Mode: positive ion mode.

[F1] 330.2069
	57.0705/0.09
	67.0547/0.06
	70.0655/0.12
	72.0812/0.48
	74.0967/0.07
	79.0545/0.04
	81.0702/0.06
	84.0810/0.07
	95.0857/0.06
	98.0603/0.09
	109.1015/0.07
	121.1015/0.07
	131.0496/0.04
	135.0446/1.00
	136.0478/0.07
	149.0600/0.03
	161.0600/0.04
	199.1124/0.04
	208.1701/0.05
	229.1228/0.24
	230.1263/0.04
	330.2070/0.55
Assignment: Composition C20H28NO3+; not identified further. It comes off at 319 s.
Peaks: 57.0705 C4H9+; 67.0547 C5H7+; 70.0655 C4H8N+; 72.0812 C4H10N+; 74.0967 C4H12N+; 79.0545 C6H7+; 81.0702 C6H9+; 84.0810 C5H10N+; 95.0857 C7H11+; 98.0603 C5H8NO+; 109.1015 C8H13+; 121.1015 C9H13+; 131.0496 C9H7O+; 135.0446 C8H7O2+; 161.0600 C10H9O2+; 199.1124 C14H15O+; 208.1701 C13H22NO+; 229.1228 C15H17O2+; 330.2070 C20H28NO3+ precursor

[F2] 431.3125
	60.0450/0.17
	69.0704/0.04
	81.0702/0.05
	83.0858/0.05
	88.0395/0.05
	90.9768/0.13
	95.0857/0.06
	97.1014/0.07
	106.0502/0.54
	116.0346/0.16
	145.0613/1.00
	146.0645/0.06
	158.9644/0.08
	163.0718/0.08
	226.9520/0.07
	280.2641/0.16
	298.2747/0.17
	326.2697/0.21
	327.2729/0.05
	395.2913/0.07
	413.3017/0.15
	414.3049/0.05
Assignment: Likely formula C22H42N2O6 ([M+H]+, ion C22H43N2O6+). It comes off at 321 s.
Peaks: 60.0450 C2H6NO+; 69.0704 C5H9+; 81.0702 C6H9+; 83.0858 C6H11+; 88.0395 C3H6NO2+; 95.0857 C7H11+; 97.1014 C7H13+; 106.0502 C3H8NO3+; 116.0346 C4H6NO3+; 145.0613 C5H9N2O3+; 163.0718 C5H11N2O4+; 280.2641 C18H34NO+; 298.2747 C18H36NO2+; 326.2697 C19H36NO3+; 395.2913 C22H39N2O4+; 413.3017 C22H41N2O5+
Ranked candidates for C22H42N2O6 [M+H]+: N-3-hydroxy-13-methyl-hexadecanoyl glycyl-serine, CC(C)CCCCCCCCCCCC(O)CC(=O)NCC(=O)NC(CO)C(=O)O, p=0.30; CCCCCCCCCCCCCCC(O)CC(=O)NCC(=O)NC(CO)C(=O)O (in silico), p=0.03; CCCC(C)CCCCCCCCCC(O)CC(=O)NCC(=O)NC(CO)C(=O)O, p=0.03; other, p=0.64

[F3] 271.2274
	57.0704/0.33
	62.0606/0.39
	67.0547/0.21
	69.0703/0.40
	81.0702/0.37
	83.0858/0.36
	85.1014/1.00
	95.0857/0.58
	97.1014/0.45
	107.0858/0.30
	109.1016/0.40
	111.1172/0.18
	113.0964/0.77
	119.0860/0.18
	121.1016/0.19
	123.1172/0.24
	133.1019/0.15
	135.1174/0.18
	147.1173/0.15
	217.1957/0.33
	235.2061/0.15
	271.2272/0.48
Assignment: Likely formula C16H30O3 ([M+H]+, ion C16H31O3+). Likely class: Fatty Acyls. It comes off at 331 s.
Peaks: 57.0704 C4H9+; 67.0547 C5H7+; 69.0703 C5H9+; 81.0702 C6H9+; 83.0858 C6H11+; 85.1014 C6H13+; 95.0857 C7H11+; 97.1014 C7H13+; 107.0858 C8H11+; 109.1016 C8H13+; 111.1172 C8H15+; 113.0964 C7H13O+; 119.0860 C9H11+; 121.1016 C9H13+; 123.1172 C9H15+; 133.1019 C10H13+; 135.1174 C10H15+; 147.1173 C11H15+; 217.1957 C16H25+; 235.2061 C16H27O+; 271.2272 C16H31O3+ precursor
Ranked candidates for C16H30O3 [M+H]+: 10-keto palmitic acid, CCCCCCC(=O)CCCCCCCCC(=O)O, p=0.30; other, p=0.70

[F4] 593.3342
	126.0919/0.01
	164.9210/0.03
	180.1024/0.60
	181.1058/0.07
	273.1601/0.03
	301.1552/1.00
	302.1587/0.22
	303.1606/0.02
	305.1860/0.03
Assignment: Composition C33H45N4O6+; not identified further. It comes off at 336 s.
Peaks: 180.1024 C10H14NO2+; 301.1552 C17H21N2O3+

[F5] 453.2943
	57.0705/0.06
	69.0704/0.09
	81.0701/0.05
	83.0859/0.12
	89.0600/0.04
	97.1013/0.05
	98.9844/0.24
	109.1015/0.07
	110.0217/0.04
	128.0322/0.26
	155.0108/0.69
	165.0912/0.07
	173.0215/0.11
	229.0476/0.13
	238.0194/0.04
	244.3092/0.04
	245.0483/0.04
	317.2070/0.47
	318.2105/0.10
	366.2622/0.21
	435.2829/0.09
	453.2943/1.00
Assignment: Likely formula C22H42N2O6 ([M+Na]+, ion C22H42N2NaO6+). It comes off at 322 s.
Peaks: 57.0705 C4H9+; 69.0704 C5H9+; 81.0701 C6H9+; 83.0859 C6H11+; 97.1013 C7H13+; 109.1015 C8H13+; 110.0217 C3H5NNaO2+; 128.0322 C3H7NNaO3+; 165.0912 C10H13O2+; 317.2070 C15H29N2O5+; 366.2622 C19H37NNaO4+; 435.2829 C22H40N2NaO5+; 453.2943 C22H42N2NaO6+ precursor
Ranked candidates for C22H42N2O6 [M+Na]+: N-3-hydroxy-13-methyl-hexadecanoyl glycyl-serine, CC(C)CCCCCCCCCCCC(O)CC(=O)NCC(=O)NC(CO)C(=O)O, p=0.05; CCCCCCCCCCCCCCCC(=O)NC(CO)C(=O)NC(CO)C(=O)O (in silico), p=0.04; CCCC(C)CCCCCCCCCC(O)CC(=O)NCC(=O)NC(CO)C(=O)O, p=0.03; other, p=0.88

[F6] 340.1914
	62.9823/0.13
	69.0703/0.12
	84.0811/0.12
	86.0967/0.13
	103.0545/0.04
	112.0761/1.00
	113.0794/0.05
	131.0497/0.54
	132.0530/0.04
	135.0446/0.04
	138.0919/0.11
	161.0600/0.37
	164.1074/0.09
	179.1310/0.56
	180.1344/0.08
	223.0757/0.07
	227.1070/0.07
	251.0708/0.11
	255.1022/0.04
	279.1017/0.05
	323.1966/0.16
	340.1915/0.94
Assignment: Composition C21H26NO3+; not identified further. It comes off at 323 s.
Peaks: 69.0703 C5H9+; 84.0811 C5H10N+; 86.0967 C5H12N+; 103.0545 C8H7+; 112.0761 C6H10NO+; 131.0497 C9H7O+; 135.0446 C8H7O2+; 138.0919 C8H12NO+; 161.0600 C10H9O2+; 164.1074 C10H14NO+; 179.1310 C11H17NO+•; 223.0757 C15H11O2+; 227.1070 C15H15O2+; 340.1915 C21H26NO3+ precursor

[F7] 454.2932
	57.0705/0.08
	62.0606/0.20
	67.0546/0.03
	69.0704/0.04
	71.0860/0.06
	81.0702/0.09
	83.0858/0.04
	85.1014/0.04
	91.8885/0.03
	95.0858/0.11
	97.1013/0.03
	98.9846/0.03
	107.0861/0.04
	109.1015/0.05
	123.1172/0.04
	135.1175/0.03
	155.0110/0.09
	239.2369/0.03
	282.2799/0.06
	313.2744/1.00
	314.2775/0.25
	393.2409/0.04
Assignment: lysophosphatidylethanolamine; LPE 16:0; C21H44NO7P; [M+H]+. It comes off at 314 s.
Peaks: 57.0705 C4H9+; 62.0606 C2H8NO+; 71.0860 C5H11+; 81.0702 C6H9+; 85.1014 C6H13+; 95.0858 C7H11+; 107.0861 C8H11+; 109.1015 C8H13+; 123.1172 C9H15+; 155.0110 C3H8O5P+; 282.2799 C18H36NO+; 313.2744 C19H37O3+; 393.2409 C19H38O6P+

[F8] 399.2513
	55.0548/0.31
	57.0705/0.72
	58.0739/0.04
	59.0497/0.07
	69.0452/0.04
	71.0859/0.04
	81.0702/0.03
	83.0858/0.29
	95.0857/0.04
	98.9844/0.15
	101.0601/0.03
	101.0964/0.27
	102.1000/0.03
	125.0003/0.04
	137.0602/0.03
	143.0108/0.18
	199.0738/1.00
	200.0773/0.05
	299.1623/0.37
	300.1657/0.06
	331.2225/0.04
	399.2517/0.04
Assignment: [M+H]+ of C18H39O7P: Tri(butoxyethyl)phosphate, CCCCOCCOP(=O)(OCCOCCCC)OCCOCCCC. It comes off at 335 s.
Peaks: 55.0548 C4H7+; 57.0705 C4H9+; 59.0497 C3H7O+; 71.0859 C5H11+; 83.0858 C6H11+; 95.0857 C7H11+; 98.9844 H4O4P+; 101.0964 C6H13O+; 143.0108 C2H8O5P+; 199.0738 C6H16O5P+; 299.1623 C12H28O6P+; 399.2517 C18H40O7P+ precursor
Ranked candidates for C18H39O7P [M+H]+: Tri(butoxyethyl)phosphate, CCCCOCCOP(=O)(OCCOCCCC)OCCOCCCC, p=0.96; other, p=0.04

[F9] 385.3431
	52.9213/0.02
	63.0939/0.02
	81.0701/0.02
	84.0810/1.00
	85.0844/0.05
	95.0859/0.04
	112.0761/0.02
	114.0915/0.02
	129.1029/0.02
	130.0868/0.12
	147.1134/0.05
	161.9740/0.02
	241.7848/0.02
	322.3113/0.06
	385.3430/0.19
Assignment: Likely formula C22H44N2O3 ([M+H]+, ion C22H45N2O3+). It comes off at 315 s.
Peaks: 84.0810 C5H10N+; 130.0868 C6H12NO2+; 147.1134 C6H15N2O2+; 322.3113 C21H40NO+; 385.3430 C22H45N2O3+ precursor
Ranked candidates for C22H44N2O3 [M+H]+: 2-amino-6-(hexadecanoylamino)hexanoic acid, CCCCCCCCCCCCCCCC(=O)NCCCCC(N)C(=O)O, p=0.18; Lys-C16:0, CCCCCCCCCCCCCCCC(=O)NC(CCCCN)C(=O)O, p=0.12; other, p=0.70

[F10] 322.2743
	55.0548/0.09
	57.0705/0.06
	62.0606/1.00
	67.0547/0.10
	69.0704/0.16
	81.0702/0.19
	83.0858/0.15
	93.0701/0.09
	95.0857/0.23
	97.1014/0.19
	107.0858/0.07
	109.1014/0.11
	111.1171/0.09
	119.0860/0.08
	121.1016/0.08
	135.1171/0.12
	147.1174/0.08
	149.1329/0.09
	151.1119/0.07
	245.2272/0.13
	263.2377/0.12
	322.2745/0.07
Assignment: Lipid: NAE 18:3 (C20H35NO2, [M+H]+). It comes off at 335 s.
Peaks: 55.0548 C4H7+; 57.0705 C4H9+; 62.0606 C2H8NO+; 67.0547 C5H7+; 69.0704 C5H9+; 81.0702 C6H9+; 83.0858 C6H11+; 93.0701 C7H9+; 95.0857 C7H11+; 97.1014 C7H13+; 107.0858 C8H11+; 109.1014 C8H13+; 111.1171 C8H15+; 119.0860 C9H11+; 121.1016 C9H13+; 135.1171 C10H15+; 147.1174 C11H15+; 149.1329 C11H17+; 151.1119 C10H15O+; 245.2272 C18H29+; 263.2377 C18H31O+; 322.2745 C20H36NO2+ precursor

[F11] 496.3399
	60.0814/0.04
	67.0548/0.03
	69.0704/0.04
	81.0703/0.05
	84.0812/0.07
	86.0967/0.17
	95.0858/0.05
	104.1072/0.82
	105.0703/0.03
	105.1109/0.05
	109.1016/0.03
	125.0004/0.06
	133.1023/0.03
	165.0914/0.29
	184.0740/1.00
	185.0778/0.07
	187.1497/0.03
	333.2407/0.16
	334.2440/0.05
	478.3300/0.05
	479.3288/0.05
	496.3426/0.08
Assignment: Fragments are those of a lysophosphatidylcholine. Mass fits LPC 16:0, C24H50NO7P, as [M+H]+. It comes off at 318 s.
Peaks: 60.0814 C3H10N+; 81.0703 C6H9+; 84.0812 C5H10N+; 86.0967 C5H12N+; 95.0858 C7H11+; 104.1072 C5H14NO+; 125.0004 C2H6O4P+; 165.0914 C10H13O2+; 184.0740 C5H15NO4P+; 478.3300 C24H49NO6P+; 496.3426 C24H51NO7P+ precursor

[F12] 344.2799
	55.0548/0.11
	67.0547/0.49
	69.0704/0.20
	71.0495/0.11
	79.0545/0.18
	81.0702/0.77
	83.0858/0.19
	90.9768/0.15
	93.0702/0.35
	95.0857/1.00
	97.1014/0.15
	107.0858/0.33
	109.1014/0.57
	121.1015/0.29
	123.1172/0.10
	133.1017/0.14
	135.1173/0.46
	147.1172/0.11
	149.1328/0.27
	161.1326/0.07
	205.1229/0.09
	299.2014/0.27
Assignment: Likely formula C19H34O4 ([M+NH4]+, ion C19H38NO4+). It comes off at 317 s.
Peaks: 55.0548 C4H7+; 67.0547 C5H7+; 69.0704 C5H9+; 71.0495 C4H7O+; 79.0545 C6H7+; 81.0702 C6H9+; 83.0858 C6H11+; 93.0702 C7H9+; 95.0857 C7H11+; 97.1014 C7H13+; 107.0858 C8H11+; 109.1014 C8H13+; 121.1015 C9H13+; 123.1172 C9H15+; 133.1017 C10H13+; 135.1173 C10H15+; 147.1172 C11H15+; 149.1328 C11H17+; 161.1326 C12H17+

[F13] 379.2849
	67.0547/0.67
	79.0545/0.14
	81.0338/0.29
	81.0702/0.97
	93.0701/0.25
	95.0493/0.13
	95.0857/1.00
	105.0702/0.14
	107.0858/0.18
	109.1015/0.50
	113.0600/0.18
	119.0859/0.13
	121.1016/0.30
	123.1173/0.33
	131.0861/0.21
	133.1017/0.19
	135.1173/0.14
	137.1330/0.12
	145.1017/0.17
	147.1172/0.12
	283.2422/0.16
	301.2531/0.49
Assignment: Level 3: related to the [M+H]+ ion of Methyl Deoxycholate, COC(=O)CCC(C)C1CCC2C3CCC4CC(O)CCC4(C)C3CC(O)C12C, with -C2H4 (-28.0313 Da). Formula C23H38O4, [M+H]+. The formula is firmer than the structure. It comes off at 328 s.
Peaks: 67.0547 C5H7+; 79.0545 C6H7+; 81.0338 C5H5O+; 81.0702 C6H9+; 93.0701 C7H9+; 95.0493 C6H7O+; 95.0857 C7H11+; 105.0702 C8H9+; 107.0858 C8H11+; 109.1015 C8H13+; 119.0859 C9H11+; 121.1016 C9H13+; 123.1173 C9H15+; 131.0861 C10H11+; 133.1017 C10H13+; 135.1173 C10H15+; 145.1017 C11H13+; 147.1172 C11H15+

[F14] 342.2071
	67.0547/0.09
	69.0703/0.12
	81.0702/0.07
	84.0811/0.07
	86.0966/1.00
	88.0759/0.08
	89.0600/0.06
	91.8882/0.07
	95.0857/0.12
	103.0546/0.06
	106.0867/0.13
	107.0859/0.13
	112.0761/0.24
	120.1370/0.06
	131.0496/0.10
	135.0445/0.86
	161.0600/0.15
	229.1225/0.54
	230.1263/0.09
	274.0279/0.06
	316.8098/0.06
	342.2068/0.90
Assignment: C21H27NO3, [M+H]+: Pipernonaline or an isomer (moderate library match). O=C(C=CCCCCC=Cc1ccc2c(c1)OCO2)N1CCCCC1. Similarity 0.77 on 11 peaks. It comes off at 331 s.
Peaks: 67.0547 C5H7+; 69.0703 C5H9+; 81.0702 C6H9+; 84.0811 C5H10N+; 86.0966 C5H12N+; 107.0859 C8H11+; 112.0761 C6H10NO+; 131.0496 C9H7O+; 135.0445 C8H7O2+; 161.0600 C10H9O2+; 229.1225 C15H17O2+; 342.2068 C21H28NO3+ precursor

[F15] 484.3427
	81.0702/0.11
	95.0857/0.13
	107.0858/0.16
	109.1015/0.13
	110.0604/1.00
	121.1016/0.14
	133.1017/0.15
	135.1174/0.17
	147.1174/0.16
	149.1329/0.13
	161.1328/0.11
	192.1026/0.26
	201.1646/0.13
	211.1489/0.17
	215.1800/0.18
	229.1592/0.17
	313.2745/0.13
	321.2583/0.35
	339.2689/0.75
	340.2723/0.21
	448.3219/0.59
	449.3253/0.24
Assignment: Level 3: related to the [M+H]+ ion of Phe-DCA, CC(CCC(=O)NC(Cc1ccccc1)C(=O)O)C1CCC2C3CCC4CC(O)CCC4(C)C3CC(O)C12C, with -C3H4O (-56.0262 Da). That gives C30H45NO4 ([M+H]+). The formula is firmer than the structure. It comes off at 329 s.
Peaks: 81.0702 C6H9+; 95.0857 C7H11+; 107.0858 C8H11+; 109.1015 C8H13+; 110.0604 C6H8NO+; 121.1016 C9H13+; 133.1017 C10H13+; 135.1174 C10H15+; 147.1174 C11H15+; 149.1329 C11H17+; 161.1328 C12H17+; 192.1026 C11H14NO2+; 201.1646 C15H21+; 211.1489 C16H19+; 215.1800 C16H23+; 229.1592 C16H21O+; 321.2583 C24H33+; 339.2689 C24H35O+; 448.3219 C30H42NO2+

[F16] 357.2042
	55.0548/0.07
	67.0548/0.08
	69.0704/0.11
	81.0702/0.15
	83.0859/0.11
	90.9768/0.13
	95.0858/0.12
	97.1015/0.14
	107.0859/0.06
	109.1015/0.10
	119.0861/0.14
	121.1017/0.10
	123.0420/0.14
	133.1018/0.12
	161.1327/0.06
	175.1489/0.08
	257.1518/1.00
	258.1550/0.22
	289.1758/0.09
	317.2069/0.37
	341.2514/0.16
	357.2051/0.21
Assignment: Likely formula C20H30O4 ([M+Na]+, ion C20H30NaO4+). It comes off at 327 s.
Peaks: 55.0548 C4H7+; 67.0548 C5H7+; 69.0704 C5H9+; 81.0702 C6H9+; 83.0859 C6H11+; 95.0858 C7H11+; 97.1015 C7H13+; 107.0859 C8H11+; 109.1015 C8H13+; 119.0861 C9H11+; 121.1017 C9H13+; 123.0420 C5H8NaO2+; 133.1018 C10H13+; 161.1327 C12H17+; 175.1489 C13H19+; 257.1518 C15H22NaO2+; 357.2051 C20H30NaO4+ precursor
Ranked candidates for C20H30O4 [M+Na]+: CC=C(C)C(=O)OC1C=C(C(=O)O)CCC=C(C)CCCC1(C)C, p=0.23; Lapidine, CC=C(C)C(=O)OC1CC(C)=CC(=O)C2(C)CCC(O)(C(C)C)C12, p=0.08; other, p=0.69

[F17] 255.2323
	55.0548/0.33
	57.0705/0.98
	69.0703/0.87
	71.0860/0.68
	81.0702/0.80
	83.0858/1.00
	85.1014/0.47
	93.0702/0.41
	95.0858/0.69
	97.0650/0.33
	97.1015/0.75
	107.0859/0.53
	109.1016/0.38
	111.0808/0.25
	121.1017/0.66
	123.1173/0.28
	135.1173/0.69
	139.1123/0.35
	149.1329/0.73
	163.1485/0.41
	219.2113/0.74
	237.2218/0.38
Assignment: Composition C16H31O2+; not identified further. It comes off at 320 s.
Peaks: 55.0548 C4H7+; 57.0705 C4H9+; 69.0703 C5H9+; 71.0860 C5H11+; 81.0702 C6H9+; 83.0858 C6H11+; 85.1014 C6H13+; 93.0702 C7H9+; 95.0858 C7H11+; 97.0650 C6H9O+; 97.1015 C7H13+; 107.0859 C8H11+; 109.1016 C8H13+; 111.0808 C7H11O+; 121.1017 C9H13+; 123.1173 C9H15+; 135.1173 C10H15+; 139.1123 C9H15O+; 219.2113 C16H27+; 237.2218 C16H29O+

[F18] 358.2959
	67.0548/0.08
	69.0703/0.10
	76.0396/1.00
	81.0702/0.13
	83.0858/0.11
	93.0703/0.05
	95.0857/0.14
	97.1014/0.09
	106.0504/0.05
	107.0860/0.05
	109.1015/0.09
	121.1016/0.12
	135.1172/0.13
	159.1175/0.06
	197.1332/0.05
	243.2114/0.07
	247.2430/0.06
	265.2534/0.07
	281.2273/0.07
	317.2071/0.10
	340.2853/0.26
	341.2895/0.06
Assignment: Composition C20H40NO4+; not identified further. It comes off at 317 s.
Peaks: 67.0548 C5H7+; 69.0703 C5H9+; 76.0396 C2H6NO2+; 81.0702 C6H9+; 83.0858 C6H11+; 93.0703 C7H9+; 95.0857 C7H11+; 97.1014 C7H13+; 106.0504 C3H8NO3+; 107.0860 C8H11+; 109.1015 C8H13+; 121.1016 C9H13+; 135.1172 C10H15+; 159.1175 C12H15+; 243.2114 C18H27+; 247.2430 C18H31+; 265.2534 C18H33O+; 340.2853 C20H38NO3+

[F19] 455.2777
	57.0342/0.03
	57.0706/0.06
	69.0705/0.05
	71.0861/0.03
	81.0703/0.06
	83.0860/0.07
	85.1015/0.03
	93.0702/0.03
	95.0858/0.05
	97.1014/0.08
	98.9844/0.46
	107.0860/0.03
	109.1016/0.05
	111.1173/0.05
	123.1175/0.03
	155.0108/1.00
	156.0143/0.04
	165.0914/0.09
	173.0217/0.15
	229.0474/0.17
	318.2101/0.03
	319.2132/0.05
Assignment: Likely formula C21H43O8P ([M+H]+, ion C21H44O8P+). It comes off at 318 s.
Peaks: 57.0706 C4H9+; 69.0705 C5H9+; 81.0703 C6H9+; 83.0860 C6H11+; 95.0858 C7H11+; 97.1014 C7H13+; 98.9844 H4O4P+; 109.1016 C8H13+; 111.1173 C8H15+; 155.0108 C3H8O5P+; 165.0914 C10H13O2+; 173.0217 C3H10O6P+; 229.0474 C6H14O7P+

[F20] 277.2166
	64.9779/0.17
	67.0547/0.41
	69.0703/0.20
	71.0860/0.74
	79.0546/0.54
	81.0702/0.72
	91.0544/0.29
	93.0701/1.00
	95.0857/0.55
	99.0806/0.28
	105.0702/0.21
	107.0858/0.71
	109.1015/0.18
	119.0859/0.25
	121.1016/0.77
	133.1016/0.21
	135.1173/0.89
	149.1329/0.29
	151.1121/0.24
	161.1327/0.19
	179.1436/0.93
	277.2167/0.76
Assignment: Composition C18H29O2+; not identified further. It comes off at 332 s.
Peaks: 67.0547 C5H7+; 69.0703 C5H9+; 71.0860 C5H11+; 79.0546 C6H7+; 81.0702 C6H9+; 91.0544 C7H7+; 93.0701 C7H9+; 95.0857 C7H11+; 99.0806 C6H11O+; 105.0702 C8H9+; 107.0858 C8H11+; 109.1015 C8H13+; 119.0859 C9H11+; 121.1016 C9H13+; 133.1016 C10H13+; 135.1173 C10H15+; 149.1329 C11H17+; 151.1121 C10H15O+; 161.1327 C12H17+; 179.1436 C12H19O+; 277.2167 C18H29O2+ precursor

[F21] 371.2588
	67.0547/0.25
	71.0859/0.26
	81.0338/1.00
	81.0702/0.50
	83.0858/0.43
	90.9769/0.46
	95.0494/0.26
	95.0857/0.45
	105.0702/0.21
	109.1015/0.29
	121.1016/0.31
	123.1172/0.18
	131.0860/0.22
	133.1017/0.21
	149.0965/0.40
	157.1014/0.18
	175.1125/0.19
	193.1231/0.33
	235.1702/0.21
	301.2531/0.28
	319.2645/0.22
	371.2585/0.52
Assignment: Composition C24H35O3+; not identified further. It comes off at 322 s.
Peaks: 67.0547 C5H7+; 71.0859 C5H11+; 81.0338 C5H5O+; 81.0702 C6H9+; 83.0858 C6H11+; 95.0494 C6H7O+; 95.0857 C7H11+; 105.0702 C8H9+; 109.1015 C8H13+; 121.1016 C9H13+; 123.1172 C9H15+; 131.0860 C10H11+; 133.1017 C10H13+; 149.0965 C10H13O+; 157.1014 C12H13+; 175.1125 C12H15O+; 193.1231 C12H17O2+; 235.1702 C15H23O2+; 301.2531 C21H33O+; 371.2585 C24H35O3+ precursor

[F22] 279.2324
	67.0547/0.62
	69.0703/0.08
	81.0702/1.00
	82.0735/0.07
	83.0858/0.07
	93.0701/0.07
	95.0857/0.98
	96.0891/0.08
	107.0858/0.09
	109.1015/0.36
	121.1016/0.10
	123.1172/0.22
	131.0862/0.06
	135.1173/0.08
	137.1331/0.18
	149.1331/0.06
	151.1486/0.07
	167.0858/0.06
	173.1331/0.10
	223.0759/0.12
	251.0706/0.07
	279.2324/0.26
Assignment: Composition C18H31O2+; not identified further. Likely class: Fatty Acyls. It comes off at 325 s.
Peaks: 67.0547 C5H7+; 69.0703 C5H9+; 81.0702 C6H9+; 83.0858 C6H11+; 93.0701 C7H9+; 95.0857 C7H11+; 107.0858 C8H11+; 109.1015 C8H13+; 121.1016 C9H13+; 123.1172 C9H15+; 131.0862 C10H11+; 135.1173 C10H15+; 137.1331 C10H17+; 149.1331 C11H17+; 151.1486 C11H19+; 279.2324 C18H31O2+ precursor

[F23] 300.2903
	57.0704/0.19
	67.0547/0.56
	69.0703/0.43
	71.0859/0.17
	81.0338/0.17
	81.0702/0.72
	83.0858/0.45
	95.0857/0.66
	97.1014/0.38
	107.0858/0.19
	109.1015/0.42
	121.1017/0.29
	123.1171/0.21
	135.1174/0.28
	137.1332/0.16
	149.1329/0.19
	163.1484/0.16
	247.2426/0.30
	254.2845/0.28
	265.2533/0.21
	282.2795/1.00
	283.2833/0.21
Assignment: Composition C18H38NO2+; not identified further. It comes off at 325 s.
Peaks: 57.0704 C4H9+; 67.0547 C5H7+; 69.0703 C5H9+; 71.0859 C5H11+; 81.0338 C5H5O+; 81.0702 C6H9+; 83.0858 C6H11+; 95.0857 C7H11+; 97.1014 C7H13+; 107.0858 C8H11+; 109.1015 C8H13+; 121.1017 C9H13+; 123.1171 C9H15+; 135.1174 C10H15+; 137.1332 C10H17+; 149.1329 C11H17+; 163.1484 C12H19+; 247.2426 C18H31+; 254.2845 C17H36N+; 265.2533 C18H33O+; 282.2795 C18H36NO+

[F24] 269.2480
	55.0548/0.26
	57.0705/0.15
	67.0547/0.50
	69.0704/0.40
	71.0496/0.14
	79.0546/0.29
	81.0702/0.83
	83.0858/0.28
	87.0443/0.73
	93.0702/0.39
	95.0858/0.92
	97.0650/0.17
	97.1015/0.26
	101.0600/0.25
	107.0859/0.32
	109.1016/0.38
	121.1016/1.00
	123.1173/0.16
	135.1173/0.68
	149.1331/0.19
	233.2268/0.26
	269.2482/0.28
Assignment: Composition C17H33O2+; not identified further. It comes off at 319 s.
Peaks: 55.0548 C4H7+; 57.0705 C4H9+; 67.0547 C5H7+; 69.0704 C5H9+; 71.0496 C4H7O+; 79.0546 C6H7+; 81.0702 C6H9+; 83.0858 C6H11+; 87.0443 C4H7O2+; 93.0702 C7H9+; 95.0858 C7H11+; 97.0650 C6H9O+; 97.1015 C7H13+; 101.0600 C5H9O2+; 107.0859 C8H11+; 109.1016 C8H13+; 121.1016 C9H13+; 123.1173 C9H15+; 135.1173 C10H15+; 233.2268 C17H29+; 269.2482 C17H33O2+ precursor

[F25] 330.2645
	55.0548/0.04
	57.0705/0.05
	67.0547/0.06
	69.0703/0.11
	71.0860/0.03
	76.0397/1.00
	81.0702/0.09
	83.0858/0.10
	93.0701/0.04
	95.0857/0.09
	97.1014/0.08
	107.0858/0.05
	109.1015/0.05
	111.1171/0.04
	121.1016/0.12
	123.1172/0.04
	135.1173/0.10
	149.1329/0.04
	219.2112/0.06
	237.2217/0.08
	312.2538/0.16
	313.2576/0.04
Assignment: Level 2: 3-hydroxyhexadecanoyl glycine | C18H35NO4 | [M+H]+ | CCCCCCCCCCCCCC(O)CC(=O)NCC(=O)O Chain isomers are possible. It comes off at 332 s.
Peaks: 55.0548 C4H7+; 57.0705 C4H9+; 67.0547 C5H7+; 69.0703 C5H9+; 71.0860 C5H11+; 76.0397 C2H6NO2+; 81.0702 C6H9+; 83.0858 C6H11+; 93.0701 C7H9+; 95.0857 C7H11+; 97.1014 C7H13+; 107.0858 C8H11+; 109.1015 C8H13+; 111.1171 C8H15+; 121.1016 C9H13+; 123.1172 C9H15+; 135.1173 C10H15+; 149.1329 C11H17+; 219.2112 C16H27+; 237.2217 C16H29O+; 312.2538 C18H34NO3+

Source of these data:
MS platform: maXis II
Run type: standard
Data set: Foodomics - Workshop Dataset
